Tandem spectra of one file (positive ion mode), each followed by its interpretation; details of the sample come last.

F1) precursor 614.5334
[179.1437,2],
[193.1570,2],
[245.2271,13] "C18H29+",
[263.2371,26] "C18H31O+",
[281.2485,100] "C18H33O2+",
[299.2590,33] "C18H35O3+",
[317.2693,79] "C18H37O4+",
[419.3539,2],
[561.4882,14] "C36H65O4+",
[579.4992,35] "C36H67O5+",
[597.5087,41] "C36H69O6+",
[614.5347,38] "precursor"
Interpretation: Likely formula C36H68O6 ([M+NH4]+, ion C36H72NO6+). Confidence 0.91. It comes off at 2.8 min.

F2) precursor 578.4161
[104.1086,2],
[184.0747,9] "C5H15NO4P+",
[279.2434,1],
[390.3819,1],
[392.3643,1],
[395.3713,2],
[405.3718,2] "C27H49O2+",
[406.3593,1],
[430.3696,1] "C28H48NO2+",
[435.3410,1],
[436.3560,3] "C23H51NO4P+",
[464.3792,3],
[478.3969,1],
[524.4559,1],
[542.4663,2],
[543.4477,1],
[560.4081,5] "C30H59NO6P+",
[560.4721,12],
[561.4819,2],
[576.6649,1],
[578.4177,100] "precursor"
Interpretation: LPC 22:1, C30H60NO7P, [M+H]+; lysophosphatidylcholine by its class-specific fragments. The chain is known only by its carbons and double bonds. It comes off at 3.4 min.

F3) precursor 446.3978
[139.0759,3],
[164.1072,3],
[165.0911,39] "C10H13O2+",
[290.2924,3],
[308.3036,3],
[428.3900,100] "C29H50NO+",
[429.3730,19] "C29H49O2+"
Interpretation: Best formula C29H51NO2 as [M+H]+; not identified further. It comes off at 5.0 min.

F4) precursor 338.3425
[55.0583,3],
[57.0734,3],
[69.0727,5],
[71.0875,2],
[81.0719,3],
[83.0871,5],
[93.0714,2],
[95.0868,3] "C7H11+",
[97.0656,2] "C6H9O+",
[97.1028,4],
[109.1024,2] "C8H13+",
[111.1170,3] "C8H15+",
[114.0926,2] "C6H12NO+",
[121.1019,3] "C9H13+",
[125.0956,2] "C8H13O+",
[135.1161,5],
[149.1326,4] "C11H17+",
[163.1481,2] "C12H19+",
[268.2633,2] "C17H34NO+",
[303.3054,14] "C22H39+",
[321.3166,25] "C22H41O+",
[338.3421,100] "precursor"
Interpretation: Composition C22H44NO+; not identified further. Class: Fatty Acyls. Confidence 1.00. It comes off at 4.4 min.

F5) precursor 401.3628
[57.0733,2],
[59.0655,2],
[67.0566,7],
[81.0706,3],
[88.1135,5],
[109.1020,72] "C8H13+",
[127.1119,15] "C8H15O+",
[239.2368,6] "C16H31O+",
[365.3404,55] "C24H45O2+",
[383.3514,100] "C24H47O3+"
Interpretation: Likely formula C24H48O4 ([M+H]+, ion C24H49O4+). Class: Fatty Acyls. Confidence 1.00. It comes off at 3.6 min.

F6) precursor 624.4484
[165.0909,34] "C10H13O2+",
[431.3876,100] "C29H51O2+",
[607.4182,15],
[624.4463,71] "precursor"
Interpretation: Likely formula C35H58O8 ([M+NH4]+, ion C35H62NO8+). Class: Prenol lipids. Confidence 1.00. It comes off at 3.2 min.
Ranked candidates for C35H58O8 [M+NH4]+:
  Cc1c(C)c2c(c(C)c1OC1OC(C(=O)O)C(O)C(O)C1O)CCC(C)(CCCC(C)CCCC(C)CCCC(C)C)O2 (in silico): 0.23
  other: 0.77

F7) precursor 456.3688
[57.0743,2],
[71.0883,2],
[85.1031,2],
[95.0848,2],
[127.0747,5] "C7H11O2+",
[135.1163,3],
[175.1477,2],
[315.3054,17] "C23H39+",
[317.3209,7] "C23H41+",
[333.3167,35] "C23H41O+",
[335.3315,7] "C23H43O+",
[343.2987,3],
[351.3266,53] "C23H43O2+",
[361.3094,13] "C24H41O2+",
[377.3410,4],
[379.3228,8] "C24H43O3+",
[395.3531,7] "C25H47O3+",
[415.2782,4],
[421.3318,9] "C26H45O4+",
[439.3440,100] "C26H47O5+",
[456.3697,58] "precursor"
Interpretation: Likely formula C26H46O5 ([M+NH4]+, ion C26H50NO5+). Class: Fatty Acyls. Confidence 0.99. It comes off at 4.0 min.
Ranked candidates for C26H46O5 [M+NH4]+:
  CCCCCCCCCCCCCCCCCC=C1CC(CO)(COC(C)=O)OC1=O: 0.46
  other: 0.54

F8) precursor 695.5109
[59.0650,1],
[408.2608,1],
[472.4534,1],
[512.4459,14],
[580.5408,17],
[636.4399,19] "C34H64NNaO6P+",
[695.5114,100] "precursor"
Interpretation: Lipid SM 32:2;O2 (C37H73N2O6P, [M+Na]+); chains and positions are not fixed. Confidence 0.96. It comes off at 4.5 min.

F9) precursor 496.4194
[89.0616,9],
[133.0864,14],
[177.1115,8],
[184.0728,4],
[195.1229,2],
[239.1482,2],
[283.1753,68] "C12H27O7+",
[478.3280,2],
[479.3921,28],
[496.4200,100] "precursor"
Interpretation: Likely formula C26H54O7 ([M+NH4]+, ion C26H58NO7+). Class: Organooxygen compounds. Confidence 0.99. It comes off at 2.5 min.
Ranked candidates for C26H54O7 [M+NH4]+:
  3,6,9,12,15,18-Hexaoxadotriacontan-1-ol, CCCCCCCCCCCCCCOCCOCCOCCOCCOCCOCCO: 0.30
  CCCCCCCCCCCCC(C)OCCOCCOCCOCCOCCOCCO (in silico): 0.07
  other: 0.63

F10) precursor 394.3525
[89.0614,18],
[133.0864,21],
[151.0970,5] "C6H15O4+",
[177.1123,8],
[195.1228,100] "C8H19O5+",
[377.3274,66] "C21H45O5+",
[394.3548,45] "precursor"
Interpretation: Likely formula C21H44O5 ([M+NH4]+, ion C21H48NO5+). Class: Organooxygen compounds. Confidence 0.95. It comes off at 2.1 min.
Ranked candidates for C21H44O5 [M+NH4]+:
  2-[2-[2-(2-tridecoxyethoxy)ethoxy]ethoxy]ethanol, CCCCCCCCCCCCCOCCOCCOCCOCCO: 0.26
  2-[2-[2-[2-(11-methyldodecoxy)ethoxy]ethoxy]ethoxy]ethanol, CC(C)CCCCCCCCCCOCCOCCOCCOCCO: 0.03
  other: 0.71

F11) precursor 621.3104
[215.1434,2] "C15H19O+",
[223.0519,5] "C11H12O3P+",
[241.0630,1],
[241.1967,1],
[243.1763,1],
[271.2064,4] "C19H27O+",
[279.1151,5] "C15H20O3P+",
[297.1266,1],
[335.1780,5] "C19H28O3P+",
[377.0933,1],
[397.0619,1] "C17H19O7P2+",
[433.1554,2] "C19H31O7P2+",
[453.1228,8] "C21H27O7P2+",
[509.1865,27] "C25H35O7P2+",
[565.2490,19] "C29H43O7P2+",
[621.3120,100] "precursor"
Interpretation: Likely formula C33H50O7P2 ([M+H]+, ion C33H51O7P2+). Class: Benzene and substituted derivatives. Confidence 0.94. It comes off at 4.8 min.
Ranked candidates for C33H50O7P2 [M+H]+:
  CC(C)(C)c1ccc(OP2OCC3(CO2)COP(=O)(Oc2ccc(C(C)(C)C)cc2C(C)(C)C)OC3)c(C(C)(C)C)c1: 0.30
  CC(C)(C)c1ccc(OP2(=O)OCC3(CO2)COP(=O)(c2ccc(C(C)(C)C)cc2C(C)(C)C)OC3)c(C(C)(C)C)c1 (in silico): 0.04
  other: 0.66

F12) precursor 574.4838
[88.1136,4],
[173.1329,3],
[261.2125,4],
[277.2155,25] "C18H29O2+",
[279.2315,26] "C18H31O2+",
[295.2234,4],
[355.2906,8],
[388.3223,3],
[405.3083,4],
[447.3368,5],
[451.3638,3],
[455.3577,3],
[459.3392,7],
[460.3642,3],
[473.3550,4],
[521.4340,10] "C36H57O2+",
[539.4284,4],
[539.4510,11],
[539.4714,10] "C36H61NO2+•",
[556.4435,7],
[557.4597,100] "C36H61O4+",
[572.6789,4]
Interpretation: Composition C36H64NO4+; not identified further. Confidence 0.99. It comes off at 3.4 min.
Ranked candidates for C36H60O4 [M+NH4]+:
  CCC=CCC=CCC=CCCCCCCCC(=O)OOC(=O)CCCCCCCC=CCC=CCCCCC: 0.07
  CCC=CCC=CCC=CCCCCCCCC(=O)OC(CCCCCCC=CCC=CCCCCC)C(=O)O: 0.05
  C=CCCCCC1C=CC(CCCCCCCC(=O)O)C(C=CCCCCCCCC(=O)O)C1CCCCC=C: 0.04
  other: 0.84

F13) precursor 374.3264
[67.0573,3],
[81.0720,3],
[83.0874,4],
[93.0731,2],
[95.0873,4],
[97.1020,2],
[111.1179,2],
[121.1013,7] "C9H13+",
[123.1186,3],
[135.1157,9],
[139.1126,3],
[149.1336,4],
[153.1208,2],
[163.1503,3],
[165.1658,4],
[177.1618,2],
[247.2441,26] "C18H31+",
[265.2527,53] "C18H33O+",
[283.2632,13] "C18H35O2+",
[339.2903,75] "C21H39O3+",
[357.2999,100] "C21H41O4+",
[374.3262,46] "precursor"
Interpretation: Lipid MG 18:1 (C21H40O4, [M+NH4]+); chains and positions are not fixed. Confidence 0.91. It comes off at 2.9 min.

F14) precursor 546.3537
[86.0983,2],
[104.1080,14] "C5H14NO+",
[146.9824,7] "C2H5NaO4P+",
[341.3064,11] "C21H41O3+",
[443.2550,3] "C21H41NaO6P+",
[487.2792,91] "C23H45NaO7P+",
[544.6044,2],
[546.3519,100] "precursor"
Interpretation: [M+Na]+ of LPC 18:0, C26H54NO7P; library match, given at the level the spectrum supports. Branching and the place of the chain on the backbone are not determined. Belongs to lysophosphatidylcholine. It comes off at 2.3 min.

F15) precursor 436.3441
[71.0852,2],
[113.1330,2] "C8H17+",
[149.0237,48] "C8H5O3+",
[167.0332,8],
[261.1479,3],
[279.1587,10] "C16H23O4+",
[391.2840,57] "C24H39O4+",
[419.3398,1],
[436.3433,100] "precursor"
Interpretation: Likely formula C26H42O4 ([M+NH4]+, ion C26H46NO4+). Class: Benzene and substituted derivatives. Confidence 0.94. It comes off at 4.0 min.

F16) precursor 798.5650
[149.0236,4] "C8H5O3+",
[184.0736,20] "C5H15NO4P+",
[279.1601,2],
[391.2859,23] "C24H39O4+",
[780.5555,100] "C44H79NO8P+",
[798.5662,70] "precursor"
Interpretation: Likely formula C44H80NO9P ([M+H]+, ion C44H81NO9P+). Class: Glycerophospholipids. Confidence 0.91. It comes off at 3.9 min.

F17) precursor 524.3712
[86.0987,2],
[124.9998,4] "C2H6O4P+",
[184.0730,100] "C5H15NO4P+",
[506.3605,13] "C26H53NO6P+",
[524.3701,99] "precursor"
Interpretation: Composition C26H55NO7P+; not identified further. Class: Glycerophospholipids. Confidence 1.00. It comes off at 2.1 min.

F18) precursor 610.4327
[141.0171,1],
[151.0752,25] "C9H11O2+",
[175.0752,2],
[417.3726,69] "C28H49O2+",
[441.3755,4] "C30H49O2+",
[482.3752,9] "C32H50O3+•",
[513.3944,2],
[557.3836,22] "C34H53O6+",
[575.4638,2],
[593.4034,6] "C34H57O8+",
[593.4787,3],
[610.4308,100] "precursor"
Interpretation: Likely formula C34H56O8 ([M+NH4]+, ion C34H60NO8+). Class: Prenol lipids. Confidence 1.00. It comes off at 3.0 min.
Ranked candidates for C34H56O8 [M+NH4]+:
  Cc1c(OC2OC(C(=O)O)C(O)C(O)C2O)cc2c(c1C)OC(C)(CCCC(C)CCCC(C)CCCC(C)C)CC2 (in silico): 0.19
  other: 0.81

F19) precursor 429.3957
[67.0562,5],
[109.1018,57] "C8H13+",
[127.1115,12] "C8H15O+",
[267.2699,5] "C18H35O+",
[393.3719,57] "C26H49O2+",
[411.3833,100] "C26H51O3+"
Interpretation: Likely formula C26H52O4 ([M+H]+, ion C26H53O4+). Class: Fatty Acyls. Confidence 1.00. It comes off at 4.5 min.

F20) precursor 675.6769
[184.0735,8],
[185.0768,3],
[303.3043,5] "C22H39+",
[321.3162,11] "C22H41O+",
[338.3430,100] "C22H44NO+",
[675.6774,35] "precursor"
Interpretation: Composition C44H87N2O2+; not identified further. Class: Fatty Acyls. Confidence 0.98. It comes off at 4.4 min.

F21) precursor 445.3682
[57.0720,4],
[59.0649,7],
[69.0721,4],
[83.0892,4],
[97.1032,8],
[111.1171,6] "C8H15+",
[125.1353,5],
[149.0590,4],
[167.0712,38] "C9H11O3+",
[189.0911,3] "C12H13O2+",
[203.1068,4] "C13H15O2+",
[205.1161,6],
[231.1405,4],
[341.0152,5],
[381.3622,3],
[409.3476,8] "C29H45O+",
[417.1631,8],
[427.3597,42] "C29H47O2+",
[427.3990,4],
[428.3205,5],
[428.3712,8],
[445.3706,100] "precursor"
Interpretation: Composition C29H49O3+; not identified further. Confidence 0.97. It comes off at 3.7 min.
Ranked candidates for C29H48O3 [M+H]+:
  Schleicherastatin 5, CCC(CC(O)C(C)C1CCC2C3C(=O)C=C4CC(O)CCC4(C)C3CCC12C)C(C)C: 0.15
  other: 0.85

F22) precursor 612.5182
[185.1179,4],
[261.2229,2],
[263.2372,4],
[279.2321,33] "C18H31O2+",
[281.2498,4] "C18H33O2+",
[297.2434,16] "C18H33O3+",
[315.2533,20] "C18H35O4+",
[317.2696,3],
[375.3645,3],
[391.3601,9] "C26H47O2+",
[403.3562,2],
[405.3729,11] "C27H49O2+",
[417.3372,3],
[421.3692,4] "C27H49O3+",
[435.3460,20],
[463.3804,3],
[523.4505,2],
[541.4635,4] "C36H61O3+",
[559.4740,44] "C36H63O4+",
[577.4838,100] "C36H65O5+",
[595.4951,68] "C36H67O6+",
[612.5208,34] "precursor"
Interpretation: Likely formula C36H66O6 ([M+NH4]+, ion C36H70NO6+). Confidence 0.86. It comes off at 2.5 min.

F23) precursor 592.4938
[119.0861,2],
[161.1336,2],
[171.0991,3],
[265.2159,3],
[277.2123,3],
[279.2316,14] "C18H31O2+",
[403.3560,5] "C27H47O2+",
[416.3561,2],
[463.3422,3],
[521.4333,8],
[529.4572,2],
[534.3548,5],
[539.4491,10] "C36H59O3+",
[557.4571,66] "C36H61O4+",
[575.3302,5],
[575.3521,3],
[575.4667,100] "C36H63O5+"
Interpretation: Likely formula C36H62O5 ([M+NH4]+, ion C36H66NO5+). Confidence 0.90. It comes off at 3.1 min.

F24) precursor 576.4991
[279.2328,48] "C18H31O2+",
[375.3287,3],
[447.3482,3],
[523.4548,4],
[541.4644,13] "C36H61O3+",
[559.4725,100] "C36H63O4+",
[576.4981,79] "precursor"
Interpretation: Likely formula C36H62O4 ([M+NH4]+, ion C36H66NO4+). Class: Fatty Acyls. Confidence 0.97. It comes off at 4.3 min.

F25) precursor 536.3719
[104.1066,3] "C5H14NO+",
[184.0736,12] "C5H15NO4P+",
[221.1564,1],
[279.2315,2] "C18H31O2+",
[280.2331,2],
[281.0504,1],
[296.1967,1],
[313.2911,1],
[331.3028,1],
[347.2951,2],
[395.2703,1],
[419.3188,1] "C26H43O4+",
[439.1704,1],
[465.3714,2] "C25H54O5P+",
[476.2960,1],
[483.3827,3],
[495.2078,1],
[501.3929,10],
[503.1073,1],
[518.3597,6] "C27H53NO6P+",
[519.4048,18],
[536.3718,100] "precursor"
Interpretation: [M+H]+ of LPC 19:1, C27H54NO7P (rule-based lipid annotation). Double-bond position and branching are not determined. It comes off at 2.2 min.

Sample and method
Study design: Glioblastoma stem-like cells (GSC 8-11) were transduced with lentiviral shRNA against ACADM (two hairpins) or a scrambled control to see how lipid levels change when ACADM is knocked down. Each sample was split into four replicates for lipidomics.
Sample: run type: pooled QC
Data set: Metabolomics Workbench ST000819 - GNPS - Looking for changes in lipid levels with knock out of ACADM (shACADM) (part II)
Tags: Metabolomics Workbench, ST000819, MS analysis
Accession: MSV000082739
